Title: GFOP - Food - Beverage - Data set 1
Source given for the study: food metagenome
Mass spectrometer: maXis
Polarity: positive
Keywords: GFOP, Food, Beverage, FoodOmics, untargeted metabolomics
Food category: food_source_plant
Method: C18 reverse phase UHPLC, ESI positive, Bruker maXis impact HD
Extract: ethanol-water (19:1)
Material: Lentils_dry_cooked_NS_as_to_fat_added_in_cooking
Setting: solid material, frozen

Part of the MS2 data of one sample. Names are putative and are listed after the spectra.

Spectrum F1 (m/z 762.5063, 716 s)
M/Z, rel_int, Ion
184.074, 999, 
759.595, 641, 
621.487, 516, C39H66NaO4+
760.601, 447, 
164.008, 429, C2H8NNaO4P+
719.462, 330, C39H69NaO8P+ (C2H5N lost)
186.077, 280, 
762.503, 273, C41H74NNaO8P+ precursor
185.074, 238, 
599.506, 229, 
Spectrum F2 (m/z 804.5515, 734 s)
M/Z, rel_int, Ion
804.551, 999, C44H80NNaO8P+ precursor
146.983, 709, C2H5NaO4P+
621.487, 626, 
745.479, 618, C41H71NaO8P+ (C3H9N lost)
622.489, 289, 
746.482, 288, 
599.506, 252, 
600.507, 95, 
747.484, 84, 
623.496, 70, 
Spectrum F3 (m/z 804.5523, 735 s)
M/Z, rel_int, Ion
804.553, 999, C44H80NNaO8P+ precursor
146.982, 916, C2H5NaO4P+
621.487, 725, 
745.479, 603, C41H71NaO8P+ (C3H9N lost)
622.488, 302, 
599.505, 295, 
746.483, 244, 
600.507, 142, 
86.098, 92, 
623.494, 83, 
Spectrum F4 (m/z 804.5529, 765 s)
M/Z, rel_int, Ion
804.553, 999, C44H80NNaO8P+ precursor
146.982, 826, C2H5NaO4P+
621.486, 774, 
745.479, 692, C41H71NaO8P+ (C3H9N lost)
622.490, 314, 
746.483, 290, 
599.504, 269, 
600.512, 113, 
747.488, 81, 
86.098, 81, 
Spectrum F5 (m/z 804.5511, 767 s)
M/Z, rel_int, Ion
804.551, 999, C44H80NNaO8P+ precursor
146.982, 843, C2H5NaO4P+
621.486, 738, 
745.478, 589, C41H71NaO8P+ (C3H9N lost)
622.487, 303, 
746.482, 286, 
599.505, 280, 
600.509, 124, 
164.992, 68, C2H7NaO5P+
465.241, 65, 
Spectrum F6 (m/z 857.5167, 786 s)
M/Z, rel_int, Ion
283.019, 999, C6H13NaO9P+
857.517, 270, C43H79NaO13P+ precursor
575.503, 159, C35H68NaO4+
576.509, 102, 
284.022, 81, 
597.483, 44, 
598.489, 32, 
601.517, 30, 
184.072, 28, 
285.027, 25, 

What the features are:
F1 (762.5063): Composition C41H74NNaO8P+; not identified further. Likely class: Glycerophospholipids. (p = 0.95)
F2 (804.5515): Composition C44H80NNaO8P+; not identified further. Likely class: Glycerophospholipids. (p = 0.98)
F3 (804.5523): Composition C44H80NNaO8P+; not identified further. Likely class: Glycerophospholipids. (p = 0.98)
F4 (804.5529): Composition C44H80NNaO8P+; not identified further. Likely class: Glycerophospholipids.
F5 (804.5511): Composition C44H80NNaO8P+; not identified further. Likely class: Glycerophospholipids.
F6 (857.5167): C43H79NaO13P+; most likely C43H79O13P as [M+Na]+. No structure assigned. Likely class: Glycerophospholipids.
